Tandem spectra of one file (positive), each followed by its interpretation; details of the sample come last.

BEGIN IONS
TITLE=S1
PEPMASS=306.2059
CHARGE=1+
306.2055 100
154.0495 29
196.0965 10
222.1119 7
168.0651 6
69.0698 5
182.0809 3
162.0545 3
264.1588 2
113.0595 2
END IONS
Likely formula C18H27NO3 ([M+H]+, ion C18H28NO3+). Estimated probability 0.98. Eluted at 6.4 min.
Peaks:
- 69.0698 = C5H9+
- 113.0595 = C6H9O2+ (loss of C12H19NO)
- 154.0495 = C7H8NO3+ (loss of C11H20)
- 162.0545 = C9H8NO2+ (loss of C9H20O)
- 168.0651 = C8H10NO3+ (loss of C10H18)
- 182.0809 = C9H12NO3+ (loss of C9H16)
- 196.0965 = C10H14NO3+ (loss of C8H14)
- 222.1119 = C12H16NO3+ (loss of C6H12)
- 264.1588 = C15H22NO3+ (loss of C3H6)
- 306.2055 = C18H28NO3+ precursor
Structure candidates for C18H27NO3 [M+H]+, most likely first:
- C=CC1(C)CC(C)CC(C)C1c1c(OC)ccn(OC)c1=O, p=10%
- CCC1Oc2ccn(OC)c(=O)c2C2C(C)CC(C)CC12C (in silico), p=4%
- CCCC1Oc2ccn(O)c(=O)c2C2C(C)CC(C)CC12C (in silico), p=3%
- other, p=83%

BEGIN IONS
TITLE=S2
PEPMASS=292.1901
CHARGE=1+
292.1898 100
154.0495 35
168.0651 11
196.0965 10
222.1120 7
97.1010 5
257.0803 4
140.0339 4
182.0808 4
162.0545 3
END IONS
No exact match. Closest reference: 2-hydroxy-6,6a,8,10-tetramethyl-6,7,8,9,10,10a-hexahydroisochromeno[4,3-c]pyridin-1-one, CC1CC(C)C2c3c(ccn(O)c3=O)OC(C)C2(C)C1 ([M+H]+ 278.1751), shifted by +14.0157 (+CH2). That gives C17H25NO3 ([M+H]+). Probably one more CH2 (methylated form or homolog); the site is not known. The link is tentative. Eluted at 6.4 min.
Peaks:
- 140.0339 = C6H6NO3+ (loss of C11H20)
- 154.0495 = C7H8NO3+ (loss of C10H18)
- 162.0545 = C9H8NO2+ (loss of C8H18O)
- 168.0651 = C8H10NO3+ (loss of C9H16)
- 182.0808 = C9H12NO3+ (loss of C8H14)
- 196.0965 = C10H14NO3+ (loss of C7H12)
- 222.1120 = C12H16NO3+ (loss of C5H10)
- 292.1898 = C17H26NO3+ precursor

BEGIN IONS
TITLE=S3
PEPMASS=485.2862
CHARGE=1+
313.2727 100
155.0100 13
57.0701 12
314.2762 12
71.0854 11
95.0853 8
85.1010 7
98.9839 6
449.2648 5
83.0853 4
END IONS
Level 3: C22H45O9P | [M+H]+ | LPG 16:0 or isomer. Branching and the place of the chain on the backbone are not determined. (lysophosphatidylglycerol). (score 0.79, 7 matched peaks). Eluted at 6.4 min.
Peaks:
- 155.0100 = C3H8O5P+
- 313.2727 = C19H37O3+ (loss of C3H9O6P)
- 449.2648 = C22H42O7P+ (loss of 2 H2O)

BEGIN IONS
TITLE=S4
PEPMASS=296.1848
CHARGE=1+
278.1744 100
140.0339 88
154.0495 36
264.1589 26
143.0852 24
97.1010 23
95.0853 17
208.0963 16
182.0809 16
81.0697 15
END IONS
Ion formula C16H26NO4+; adduct and structure open. Estimated probability 1.00. Eluted at 6.4 min.
Peaks:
- 81.0697 = C6H9+
- 95.0853 = C7H11+
- 97.1010 = C7H13+ (loss of C9H13NO4)
- 140.0339 = C6H6NO3+ (loss of C10H20O)
- 143.0852 = C11H11+ (loss of C5H15NO4)
- 154.0495 = C7H8NO3+ (loss of C9H18O)
- 182.0809 = C9H12NO3+ (loss of C7H14O)
- 208.0963 = C11H14NO3+ (loss of C5H12O)
- 264.1589 = C15H22NO3+ (loss of CH4O)
- 278.1744 = C16H24NO3+ (loss of H2O)

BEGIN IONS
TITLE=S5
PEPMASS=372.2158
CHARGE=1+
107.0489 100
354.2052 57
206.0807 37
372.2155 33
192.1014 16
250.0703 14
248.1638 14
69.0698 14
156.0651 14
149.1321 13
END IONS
Ion formula C22H30NO4+; adduct and structure open. Estimated probability 1.00. Eluted at 6.4 min.
Peaks:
- 69.0698 = C5H9+
- 107.0489 = C7H7O+
- 149.1321 = C11H17+
- 156.0651 = C7H10NO3+
- 192.1014 = C11H14NO2+ (loss of C11H16O2)
- 206.0807 = C11H12NO3+ (loss of C11H18O)
- 248.1638 = C15H22NO2+ (loss of C7H8O2)
- 354.2052 = C22H28NO3+ (loss of H2O)
- 372.2155 = C22H30NO4+ precursor

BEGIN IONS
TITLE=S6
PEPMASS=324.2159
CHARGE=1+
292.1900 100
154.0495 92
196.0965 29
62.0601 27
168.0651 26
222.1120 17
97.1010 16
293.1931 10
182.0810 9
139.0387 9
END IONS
Likely formula C18H29NO4 ([M+H]+, ion C18H30NO4+). Estimated probability 0.97. Eluted at 6.5 min.
Peaks:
- 62.0601 = C2H8NO+
- 97.1010 = C7H13+
- 139.0387 = C7H7O3+ (loss of C11H23NO)
- 154.0495 = C7H8NO3+ (loss of C11H22O)
- 168.0651 = C8H10NO3+ (loss of C10H20O)
- 182.0810 = C9H12NO3+ (loss of C9H18O)
- 196.0965 = C10H14NO3+ (loss of C8H16O)
- 222.1120 = C12H16NO3+ (loss of C6H14O)
- 292.1900 = C17H26NO3+ (loss of CH4O)

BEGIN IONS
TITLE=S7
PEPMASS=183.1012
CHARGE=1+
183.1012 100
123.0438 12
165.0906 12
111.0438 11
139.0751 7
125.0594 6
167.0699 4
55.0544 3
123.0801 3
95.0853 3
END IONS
Likely formula C10H14O3 ([M+H]+, ion C10H15O3+). Estimated probability 0.86. Eluted at 6.5 min.
Peaks:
- 55.0544 = C4H7+ (loss of C6H8O3)
- 95.0853 = C7H11+ (loss of C3H4O3)
- 111.0438 = C6H7O2+ (loss of C4H8O)
- 123.0438 = C7H7O2+ (loss of C3H8O)
- 123.0801 = C8H11O+ (loss of C2H4O2)
- 125.0594 = C7H9O2+ (loss of C3H6O)
- 139.0751 = C8H11O2+ (loss of C2H4O)
- 165.0906 = C10H13O2+ (loss of H2O)
- 167.0699 = C9H11O3+ (loss of CH4)
- 183.1012 = C10H15O3+ precursor

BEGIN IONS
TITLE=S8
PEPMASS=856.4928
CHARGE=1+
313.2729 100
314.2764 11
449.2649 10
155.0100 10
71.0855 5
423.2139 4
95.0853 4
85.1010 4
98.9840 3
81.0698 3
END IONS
No annotation. Eluted at 6.5 min.

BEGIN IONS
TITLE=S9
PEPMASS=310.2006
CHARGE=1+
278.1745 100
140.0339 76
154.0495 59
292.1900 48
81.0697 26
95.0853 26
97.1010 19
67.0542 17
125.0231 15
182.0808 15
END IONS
Ion formula C17H28NO4+; adduct and structure open. Estimated probability 1.00. Eluted at 6.5 min.
Peaks:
- 67.0542 = C5H7+
- 81.0697 = C6H9+
- 95.0853 = C7H11+
- 97.1010 = C7H13+
- 125.0231 = C6H5O3+ (loss of C11H23NO)
- 140.0339 = C6H6NO3+ (loss of C11H22O)
- 154.0495 = C7H8NO3+ (loss of C10H20O)
- 182.0808 = C9H12NO3+ (loss of C8H16O)
- 278.1745 = C16H24NO3+ (loss of CH4O)
- 292.1900 = C17H26NO3+ (loss of H2O)

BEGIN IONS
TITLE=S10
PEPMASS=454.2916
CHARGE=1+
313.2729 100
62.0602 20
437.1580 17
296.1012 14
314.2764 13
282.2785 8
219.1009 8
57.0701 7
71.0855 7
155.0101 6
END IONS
LPE 16:0, C21H44NO7P, [M+H]+; lysophosphatidylethanolamine by its class-specific fragments. Branching and the place of the chain on the backbone are not determined. Eluted at 6.5 min.
Peaks:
- 57.0701 = C4H9+
- 62.0602 = C2H8NO+
- 71.0855 = C5H11+
- 155.0101 = C3H8O5P+
- 219.1009 = C13H15O3+
- 282.2785 = C18H36NO+ (loss of C3H9O6P)
- 313.2729 = C19H37O3+ (loss of C2H8NO4P)

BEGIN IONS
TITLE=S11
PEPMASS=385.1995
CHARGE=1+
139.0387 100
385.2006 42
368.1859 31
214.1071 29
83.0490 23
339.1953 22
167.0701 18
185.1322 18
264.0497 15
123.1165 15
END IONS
Ion formula C23H29O5+; adduct and structure open. Estimated probability 0.97. Eluted at 6.5 min.
Peaks:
- 83.0490 = C5H7O+
- 123.1165 = C9H15+
- 139.0387 = C7H7O3+
- 167.0701 = C9H11O3+
- 185.1322 = C14H17+
- 339.1953 = C22H27O3+ (loss of CH2O2)
- 385.2006 = C23H29O5+ precursor

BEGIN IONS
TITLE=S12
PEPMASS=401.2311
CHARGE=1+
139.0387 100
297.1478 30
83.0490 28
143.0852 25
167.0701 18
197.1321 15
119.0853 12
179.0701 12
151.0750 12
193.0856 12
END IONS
Likely formula C24H32O5 ([M+H]+, ion C24H33O5+). Estimated probability 0.91. Eluted at 6.5 min.
Peaks:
- 83.0490 = C5H7O+
- 119.0853 = C9H11+
- 139.0387 = C7H7O3+
- 143.0852 = C11H11+
- 151.0750 = C9H11O2+
- 167.0701 = C9H11O3+
- 179.0701 = C10H11O3+
- 193.0856 = C11H13O3+
- 197.1321 = C15H17+
- 297.1478 = C19H21O3+ (loss of C5H12O2)

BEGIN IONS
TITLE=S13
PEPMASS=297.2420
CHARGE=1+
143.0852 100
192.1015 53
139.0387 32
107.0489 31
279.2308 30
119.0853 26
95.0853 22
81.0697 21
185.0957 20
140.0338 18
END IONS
Ion formula C18H33O3+; adduct and structure open. Estimated probability 0.97. Eluted at 6.5 min.
Peaks:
- 81.0697 = C6H9+
- 95.0853 = C7H11+
- 107.0489 = C7H7O+ (loss of C11H26O2)
- 119.0853 = C9H11+ (loss of C9H22O3)
- 143.0852 = C11H11+ (loss of C7H22O3)
- 279.2308 = C18H31O2+ (loss of H2O)

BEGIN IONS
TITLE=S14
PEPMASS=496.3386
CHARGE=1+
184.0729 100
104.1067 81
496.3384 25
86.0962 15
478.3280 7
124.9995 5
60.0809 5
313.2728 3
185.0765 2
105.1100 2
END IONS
Lipid: LPC 16:0 (C24H50NO7P, [M+H]+). Branching and the place of the chain on the backbone are not determined. Eluted at 6.5 min.
Peaks:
- 60.0809 = C3H10N+
- 86.0962 = C5H12N+
- 104.1067 = C5H14NO+
- 124.9995 = C2H6O4P+
- 184.0729 = C5H15NO4P+
- 478.3280 = C24H49NO6P+ (loss of H2O)
- 496.3384 = C24H51NO7P+ precursor

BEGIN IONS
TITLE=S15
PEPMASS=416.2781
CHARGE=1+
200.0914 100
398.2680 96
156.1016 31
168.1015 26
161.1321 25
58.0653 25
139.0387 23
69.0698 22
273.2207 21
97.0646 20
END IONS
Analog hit: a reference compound | CCC(C)c1c(O)c(C(=O)C2C3C(C)CC(C)CC3C=CC2C2(C)OC2C)c(O)n1C | [M+H]+ | delta -14.0157 | -CH2. Formula C25H37NO4, [M+H]+. The scaffold is a hypothesis. Eluted at 6.5 min.
Peaks:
- 69.0698 = C5H9+
- 97.0646 = C6H9O+
- 156.1016 = C8H14NO2+
- 161.1321 = C12H17+
- 168.1015 = C9H14NO2+
- 200.0914 = C9H14NO4+
- 398.2680 = C25H36NO3+ (loss of H2O)

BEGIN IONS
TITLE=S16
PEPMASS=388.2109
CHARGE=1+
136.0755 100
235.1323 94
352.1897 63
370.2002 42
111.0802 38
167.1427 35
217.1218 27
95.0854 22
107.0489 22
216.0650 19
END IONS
Ion formula C22H30NO5+; adduct and structure open. Estimated probability 1.00. Eluted at 6.5 min.
Peaks:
- 95.0854 = C7H11+
- 107.0489 = C7H7O+
- 111.0802 = C7H11O+
- 136.0755 = C8H10NO+
- 167.1427 = C11H19O+
- 216.0650 = C12H10NO3+ (loss of C10H20O2)
- 217.1218 = C14H17O2+ (loss of C8H13NO3)
- 235.1323 = C14H19O3+ (loss of C8H11NO2)
- 352.1897 = C22H26NO3+ (loss of 2 H2O)
- 370.2002 = C22H28NO4+ (loss of H2O)

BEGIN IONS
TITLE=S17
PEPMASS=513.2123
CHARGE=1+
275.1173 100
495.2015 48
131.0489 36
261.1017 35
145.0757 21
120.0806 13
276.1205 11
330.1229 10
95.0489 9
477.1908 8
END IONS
Likely formula C29H28N4O5 ([M+H]+, ion C29H29N4O5+). Likely class: Carboxylic acids and derivatives. Estimated probability 0.98. Eluted at 6.5 min.
Peaks:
- 95.0489 = C6H7O+
- 120.0806 = C8H10N+
- 131.0489 = C9H7O+
- 145.0757 = C9H9N2+
- 261.1017 = C17H13N2O+
- 275.1173 = C18H15N2O+
- 330.1229 = C20H16N3O2+ (loss of C9H13NO3)
- 477.1908 = C29H25N4O3+ (loss of 2 H2O)
- 495.2015 = C29H27N4O4+ (loss of H2O)

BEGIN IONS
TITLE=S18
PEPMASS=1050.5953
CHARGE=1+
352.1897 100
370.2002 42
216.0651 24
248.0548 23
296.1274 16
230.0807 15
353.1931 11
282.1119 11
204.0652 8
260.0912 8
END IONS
Unassigned. Eluted at 6.6 min.

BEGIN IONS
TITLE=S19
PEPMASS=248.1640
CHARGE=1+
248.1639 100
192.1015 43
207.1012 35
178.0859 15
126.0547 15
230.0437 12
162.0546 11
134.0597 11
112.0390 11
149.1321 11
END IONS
Likely formula C15H21NO2 ([M+H]+, ion C15H22NO2+). Estimated probability 0.93. Eluted at 6.6 min.
Peaks:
- 112.0390 = C5H6NO2+ (loss of C10H16)
- 126.0547 = C6H8NO2+ (loss of C9H14)
- 134.0597 = C8H8NO+ (loss of C7H14O)
- 149.1321 = C11H17+ (loss of C4H5NO2)
- 162.0546 = C9H8NO2+ (loss of C6H14)
- 178.0859 = C10H12NO2+ (loss of C5H10)
- 192.1015 = C11H14NO2+ (loss of C4H8)
- 248.1639 = C15H22NO2+ precursor

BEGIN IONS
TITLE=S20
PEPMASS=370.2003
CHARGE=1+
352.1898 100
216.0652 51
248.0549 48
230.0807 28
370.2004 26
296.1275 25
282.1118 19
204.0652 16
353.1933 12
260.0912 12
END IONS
Ion formula C22H28NO4+; adduct and structure open. Estimated probability 1.00. Eluted at 6.6 min.
Peaks:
- 204.0652 = C11H10NO3+ (loss of C11H18O)
- 216.0652 = C12H10NO3+ (loss of C10H18O)
- 230.0807 = C13H12NO3+ (loss of C9H16O)
- 260.0912 = C14H14NO4+ (loss of C8H14)
- 282.1118 = C17H16NO3+ (loss of C5H12O)
- 296.1275 = C18H18NO3+ (loss of C4H10O)
- 352.1898 = C22H26NO3+ (loss of H2O)
- 370.2004 = C22H28NO4+ precursor

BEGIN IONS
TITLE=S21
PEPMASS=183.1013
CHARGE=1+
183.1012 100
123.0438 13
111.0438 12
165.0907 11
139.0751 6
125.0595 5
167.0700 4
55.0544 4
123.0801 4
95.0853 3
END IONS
Likely formula C10H14O3 ([M+H]+, ion C10H15O3+). Estimated probability 0.86. Eluted at 6.6 min.
Peaks:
- 55.0544 = C4H7+ (loss of C6H8O3)
- 95.0853 = C7H11+ (loss of C3H4O3)
- 111.0438 = C6H7O2+ (loss of C4H8O)
- 123.0438 = C7H7O2+ (loss of C3H8O)
- 123.0801 = C8H11O+ (loss of C2H4O2)
- 125.0595 = C7H9O2+ (loss of C3H6O)
- 139.0751 = C8H11O2+ (loss of C2H4O)
- 165.0907 = C10H13O2+ (loss of H2O)
- 167.0700 = C9H11O3+ (loss of CH4)
- 183.1012 = C10H15O3+ precursor

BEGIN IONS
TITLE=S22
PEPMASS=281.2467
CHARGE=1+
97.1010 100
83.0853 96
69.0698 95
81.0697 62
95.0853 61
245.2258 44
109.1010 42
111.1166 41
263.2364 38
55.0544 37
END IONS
Ion formula C18H33O2+; adduct and structure open. Likely class: Fatty Acyls. Estimated probability 1.00. Eluted at 6.6 min.
Peaks:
- 55.0544 = C4H7+
- 69.0698 = C5H9+
- 81.0697 = C6H9+
- 83.0853 = C6H11+ (loss of C12H22O2)
- 95.0853 = C7H11+ (loss of C11H22O2)
- 97.1010 = C7H13+ (loss of C11H20O2)
- 109.1010 = C8H13+ (loss of C10H20O2)
- 111.1166 = C8H15+ (loss of C10H18O2)
- 245.2258 = C18H29+ (loss of 2 H2O)
- 263.2364 = C18H31O+ (loss of H2O)

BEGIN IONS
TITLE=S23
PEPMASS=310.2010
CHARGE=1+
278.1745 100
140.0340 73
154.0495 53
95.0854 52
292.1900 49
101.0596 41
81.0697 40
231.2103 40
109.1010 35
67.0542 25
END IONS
Ion formula C17H28NO4+; adduct and structure open. Estimated probability 1.00. Eluted at 6.7 min.
Peaks:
- 67.0542 = C5H7+
- 81.0697 = C6H9+
- 95.0854 = C7H11+
- 101.0596 = C5H9O2+
- 109.1010 = C8H13+
- 140.0340 = C6H6NO3+ (loss of C11H22O)
- 154.0495 = C7H8NO3+ (loss of C10H20O)
- 278.1745 = C16H24NO3+ (loss of CH4O)
- 292.1900 = C17H26NO3+ (loss of H2O)

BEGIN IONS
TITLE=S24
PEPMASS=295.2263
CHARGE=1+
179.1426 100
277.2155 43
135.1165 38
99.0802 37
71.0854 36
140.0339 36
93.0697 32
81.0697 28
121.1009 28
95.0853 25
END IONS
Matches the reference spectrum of FA 18:3;O: C18H30O3, ion [M+H]+. Compound class: fatty acid. Eluted at 6.7 min.
Peaks:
- 71.0854 = C5H11+
- 81.0697 = C6H9+
- 93.0697 = C7H9+
- 95.0853 = C7H11+
- 99.0802 = C6H11O+ (loss of C12H20O2)
- 121.1009 = C9H13+ (loss of C9H18O3)
- 135.1165 = C10H15+ (loss of C8H16O3)
- 179.1426 = C12H19O+ (loss of C6H12O2)
- 277.2155 = C18H29O2+ (loss of H2O)

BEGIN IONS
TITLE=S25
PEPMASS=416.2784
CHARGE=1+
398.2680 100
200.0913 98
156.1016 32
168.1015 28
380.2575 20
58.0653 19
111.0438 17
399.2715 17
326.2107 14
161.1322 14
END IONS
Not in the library, but it fragments like a known compound (CCC(C)c1c(O)c(C(=O)C2C3C(C)CC(C)CC3C=CC2C2(C)OC2C)c(O)n1C) offset by -14.0157 = -CH2. So [M+H]+ of C25H37NO4. Reads as one CH2 fewer (demethylated form or lower homolog). The scaffold is a hypothesis. Eluted at 6.7 min.
Peaks:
- 156.1016 = C8H14NO2+
- 161.1322 = C12H17+
- 168.1015 = C9H14NO2+
- 200.0913 = C9H14NO4+
- 326.2107 = C21H28NO2+ (loss of C4H10O2)
- 380.2575 = C25H34NO2+ (loss of 2 H2O)
- 398.2680 = C25H36NO3+ (loss of H2O)

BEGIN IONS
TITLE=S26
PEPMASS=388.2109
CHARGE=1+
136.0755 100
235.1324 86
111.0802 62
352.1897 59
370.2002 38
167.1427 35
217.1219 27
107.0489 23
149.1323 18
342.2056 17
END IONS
Ion formula C22H30NO5+; adduct and structure open. Estimated probability 1.00. Eluted at 6.7 min.
Peaks:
- 107.0489 = C7H7O+
- 111.0802 = C7H11O+
- 136.0755 = C8H10NO+
- 149.1323 = C11H17+
- 167.1427 = C11H19O+
- 217.1219 = C14H17O2+ (loss of C8H13NO3)
- 235.1324 = C14H19O3+ (loss of C8H11NO2)
- 342.2056 = C21H28NO3+ (loss of CH2O2)
- 352.1897 = C22H26NO3+ (loss of 2 H2O)
- 370.2002 = C22H28NO4+ (loss of H2O)

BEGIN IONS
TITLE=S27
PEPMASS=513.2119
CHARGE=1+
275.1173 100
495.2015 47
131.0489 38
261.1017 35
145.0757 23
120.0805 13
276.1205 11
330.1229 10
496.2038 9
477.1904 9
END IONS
Likely formula C29H28N4O5 ([M+H]+, ion C29H29N4O5+). Likely class: Carboxylic acids and derivatives. Estimated probability 0.99. Eluted at 6.7 min.
Peaks:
- 120.0805 = C8H10N+
- 131.0489 = C9H7O+
- 145.0757 = C9H9N2+
- 261.1017 = C17H13N2O+
- 275.1173 = C18H15N2O+
- 330.1229 = C20H16N3O2+ (loss of C9H13NO3)
- 477.1904 = C29H25N4O3+ (loss of 2 H2O)
- 495.2015 = C29H27N4O4+ (loss of H2O)

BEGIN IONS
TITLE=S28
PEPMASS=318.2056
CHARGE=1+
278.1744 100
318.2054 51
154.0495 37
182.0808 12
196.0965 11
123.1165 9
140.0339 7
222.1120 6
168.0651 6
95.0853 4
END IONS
Ion formula C19H28NO3+; adduct and structure open. Estimated probability 1.00. Eluted at 6.7 min.
Peaks:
- 123.1165 = C9H15+ (loss of C10H13NO3)
- 140.0339 = C6H6NO3+ (loss of C13H22)
- 154.0495 = C7H8NO3+ (loss of C12H20)
- 168.0651 = C8H10NO3+ (loss of C11H18)
- 182.0808 = C9H12NO3+ (loss of C10H16)
- 196.0965 = C10H14NO3+ (loss of C9H14)
- 222.1120 = C12H16NO3+ (loss of C7H12)
- 278.1744 = C16H24NO3+ (loss of C3H4)
- 318.2054 = C19H28NO3+ precursor

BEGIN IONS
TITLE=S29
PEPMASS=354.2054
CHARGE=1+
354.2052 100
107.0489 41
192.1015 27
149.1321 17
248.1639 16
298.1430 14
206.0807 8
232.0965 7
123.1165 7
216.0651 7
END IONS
Best ion formula, uncertain: C22H28NO3+. This ion alone may not settle the call. Estimated probability 0.76. Eluted at 6.7 min.
Peaks:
- 107.0489 = C7H7O+
- 123.1165 = C9H15+
- 149.1321 = C11H17+
- 192.1015 = C11H14NO2+ (loss of C11H14O)
- 206.0807 = C11H12NO3+ (loss of C11H16)
- 216.0651 = C12H10NO3+ (loss of C10H18)
- 232.0965 = C13H14NO3+ (loss of C9H14)
- 248.1639 = C15H22NO2+ (loss of C7H6O)
- 298.1430 = C18H20NO3+ (loss of C4H8)
- 354.2052 = C22H28NO3+ precursor

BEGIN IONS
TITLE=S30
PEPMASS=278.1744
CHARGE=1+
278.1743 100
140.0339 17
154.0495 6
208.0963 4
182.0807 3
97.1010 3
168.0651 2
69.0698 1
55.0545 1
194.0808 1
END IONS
Ion formula C16H24NO3+; adduct and structure open. Possibly formed in the source. Estimated probability 1.00. Eluted at 6.8 min.
Peaks:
- 55.0545 = C4H7+
- 69.0698 = C5H9+
- 97.1010 = C7H13+ (loss of C9H11NO3)
- 140.0339 = C6H6NO3+ (loss of C10H18)
- 154.0495 = C7H8NO3+ (loss of C9H16)
- 168.0651 = C8H10NO3+ (loss of C8H14)
- 182.0807 = C9H12NO3+ (loss of C7H12)
- 194.0808 = C10H12NO3+ (loss of C6H12)
- 208.0963 = C11H14NO3+ (loss of C5H10)
- 278.1743 = C16H24NO3+ precursor

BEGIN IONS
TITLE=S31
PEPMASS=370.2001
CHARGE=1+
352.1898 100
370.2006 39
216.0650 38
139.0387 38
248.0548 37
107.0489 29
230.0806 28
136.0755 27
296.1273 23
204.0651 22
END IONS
Ion formula C22H28NO4+; adduct and structure open. Estimated probability 1.00. Eluted at 6.8 min.
Peaks:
- 107.0489 = C7H7O+
- 136.0755 = C8H10NO+
- 139.0387 = C7H7O3+
- 204.0651 = C11H10NO3+ (loss of C11H18O)
- 216.0650 = C12H10NO3+ (loss of C10H18O)
- 230.0806 = C13H12NO3+ (loss of C9H16O)
- 296.1273 = C18H18NO3+ (loss of C4H10O)
- 352.1898 = C22H26NO3+ (loss of H2O)
- 370.2006 = C22H28NO4+ precursor

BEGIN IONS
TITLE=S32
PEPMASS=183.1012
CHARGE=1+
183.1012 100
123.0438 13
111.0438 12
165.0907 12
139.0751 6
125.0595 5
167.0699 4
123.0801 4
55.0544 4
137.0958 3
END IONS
Likely formula C10H14O3 ([M+H]+, ion C10H15O3+). Estimated probability 0.87. Eluted at 6.8 min.
Peaks:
- 55.0544 = C4H7+ (loss of C6H8O3)
- 111.0438 = C6H7O2+ (loss of C4H8O)
- 123.0438 = C7H7O2+ (loss of C3H8O)
- 123.0801 = C8H11O+ (loss of C2H4O2)
- 125.0595 = C7H9O2+ (loss of C3H6O)
- 137.0958 = C9H13O+ (loss of CH2O2)
- 139.0751 = C8H11O2+ (loss of C2H4O)
- 165.0907 = C10H13O2+ (loss of H2O)
- 167.0699 = C9H11O3+ (loss of CH4)
- 183.1012 = C10H15O3+ precursor

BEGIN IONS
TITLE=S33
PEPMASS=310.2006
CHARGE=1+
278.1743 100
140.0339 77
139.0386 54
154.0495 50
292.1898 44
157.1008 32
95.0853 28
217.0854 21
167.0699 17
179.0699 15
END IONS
Ion formula C17H28NO4+; adduct and structure open. Estimated probability 1.00. Eluted at 6.8 min.
Peaks:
- 95.0853 = C7H11+
- 139.0386 = C7H7O3+ (loss of C10H21NO)
- 140.0339 = C6H6NO3+ (loss of C11H22O)
- 154.0495 = C7H8NO3+ (loss of C10H20O)
- 157.1008 = C12H13+ (loss of C5H15NO4)
- 167.0699 = C9H11O3+ (loss of C8H17NO)
- 179.0699 = C10H11O3+ (loss of C7H17NO)
- 278.1743 = C16H24NO3+ (loss of CH4O)
- 292.1898 = C17H26NO3+ (loss of H2O)

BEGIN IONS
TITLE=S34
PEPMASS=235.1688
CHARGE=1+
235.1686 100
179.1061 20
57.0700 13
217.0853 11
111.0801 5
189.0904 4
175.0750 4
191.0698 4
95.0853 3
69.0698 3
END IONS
Likely formula C15H22O2 ([M+H]+, ion C15H23O2+). Estimated probability 0.93. Eluted at 6.9 min.
Peaks:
- 57.0700 = C4H9+ (loss of C11H14O2)
- 69.0698 = C5H9+ (loss of C10H14O2)
- 95.0853 = C7H11+ (loss of C8H12O2)
- 111.0801 = C7H11O+ (loss of C8H12O)
- 179.1061 = C11H15O2+ (loss of C4H8)
- 235.1686 = C15H23O2+ precursor
Structure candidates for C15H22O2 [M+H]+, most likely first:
- 3,5-Ditert-butyl-4-hydroxybenzaldehyde, CC(C)(C)c1cc(C=O)cc(C(C)(C)C)c1O, p=37%
- 3,5-Di-tert-butylsalicylaldehyde, CC(C)(C)c1cc(C=O)c(O)c(C(C)(C)C)c1, p=19%
- 3,5-Di-tert-butylbenzoic acid, CC(C)(C)c1cc(C(=O)O)cc(C(C)(C)C)c1, p=4%
- other, p=40%

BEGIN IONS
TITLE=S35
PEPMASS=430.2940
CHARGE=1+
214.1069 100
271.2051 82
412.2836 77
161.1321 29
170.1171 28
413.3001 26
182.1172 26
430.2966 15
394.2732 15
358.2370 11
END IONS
Level 3: C26H39NO4 | [M+H]+ | CCC(C)c1c(O)c(C(=O)C2C3C(C)CC(C)CC3C=CC2C2(C)OC2C)c(O)n1C or isomer. Eluted at 6.9 min.
Peaks:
- 161.1321 = C12H17+
- 170.1171 = C9H16NO2+
- 182.1172 = C10H16NO2+
- 214.1069 = C10H16NO4+
- 358.2370 = C22H32NO3+ (loss of C4H8O)
- 394.2732 = C26H36NO2+ (loss of 2 H2O)
- 412.2836 = C26H38NO3+ (loss of H2O)
- 430.2966 = C26H40NO4+ precursor

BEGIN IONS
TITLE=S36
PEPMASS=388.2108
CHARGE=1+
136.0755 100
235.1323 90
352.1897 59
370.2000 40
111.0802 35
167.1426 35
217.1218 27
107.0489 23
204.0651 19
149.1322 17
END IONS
Ion formula C22H30NO5+; adduct and structure open. Estimated probability 1.00. Eluted at 6.9 min.
Peaks:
- 107.0489 = C7H7O+
- 111.0802 = C7H11O+
- 136.0755 = C8H10NO+
- 149.1322 = C11H17+
- 167.1426 = C11H19O+
- 204.0651 = C11H10NO3+ (loss of C11H20O2)
- 217.1218 = C14H17O2+ (loss of C8H13NO3)
- 235.1323 = C14H19O3+ (loss of C8H11NO2)
- 352.1897 = C22H26NO3+ (loss of 2 H2O)
- 370.2000 = C22H28NO4+ (loss of H2O)

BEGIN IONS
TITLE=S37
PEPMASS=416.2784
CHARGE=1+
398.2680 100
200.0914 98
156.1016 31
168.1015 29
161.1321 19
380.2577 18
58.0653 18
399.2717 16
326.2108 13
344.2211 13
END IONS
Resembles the [M+H]+ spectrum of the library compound (CCC(C)c1c(O)c(C(=O)C2C3C(C)CC(C)CC3C=CC2C2(C)OC2C)c(O)n1C, m/z 430.2952); the precursor differs by -CH2. Likely C25H37NO4, observed as [M+H]+. Reads as one CH2 fewer (demethylated form or lower homolog). The formula is firmer than the structure. Eluted at 6.9 min.
Peaks:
- 156.1016 = C8H14NO2+
- 161.1321 = C12H17+
- 168.1015 = C9H14NO2+
- 200.0914 = C9H14NO4+
- 326.2108 = C21H28NO2+ (loss of C4H10O2)
- 344.2211 = C21H30NO3+ (loss of C4H8O)
- 380.2577 = C25H34NO2+ (loss of 2 H2O)
- 398.2680 = C25H36NO3+ (loss of H2O)

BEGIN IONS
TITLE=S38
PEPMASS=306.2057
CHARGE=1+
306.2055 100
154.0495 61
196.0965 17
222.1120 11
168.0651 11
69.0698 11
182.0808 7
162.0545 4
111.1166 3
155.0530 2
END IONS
Likely formula C18H27NO3 ([M+H]+, ion C18H28NO3+). Estimated probability 0.98. Eluted at 6.9 min.
Peaks:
- 69.0698 = C5H9+
- 111.1166 = C8H15+ (loss of C10H13NO3)
- 154.0495 = C7H8NO3+ (loss of C11H20)
- 162.0545 = C9H8NO2+ (loss of C9H20O)
- 168.0651 = C8H10NO3+ (loss of C10H18)
- 182.0808 = C9H12NO3+ (loss of C9H16)
- 196.0965 = C10H14NO3+ (loss of C8H14)
- 222.1120 = C12H16NO3+ (loss of C6H12)
- 306.2055 = C18H28NO3+ precursor
Structure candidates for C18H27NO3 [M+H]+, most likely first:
- C=CC1(C)CC(C)CC(C)C1c1c(OC)ccn(OC)c1=O, p=10%
- CCC1Oc2ccn(OC)c(=O)c2C2C(C)CC(C)CC12C (in silico), p=4%
- CCCC1Oc2ccn(O)c(=O)c2C2C(C)CC(C)CC12C (in silico), p=3%
- other, p=83%

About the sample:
Study organism: Alternaria
MS platform: Q Exactive
Method: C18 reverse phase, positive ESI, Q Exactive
Time: 3 weeks
Material: fungal culture extract
Extract: ethyl acetate
Study: Chemical and Genetic Fungal Diversity
Tags: LCMS, ALTERNARIA
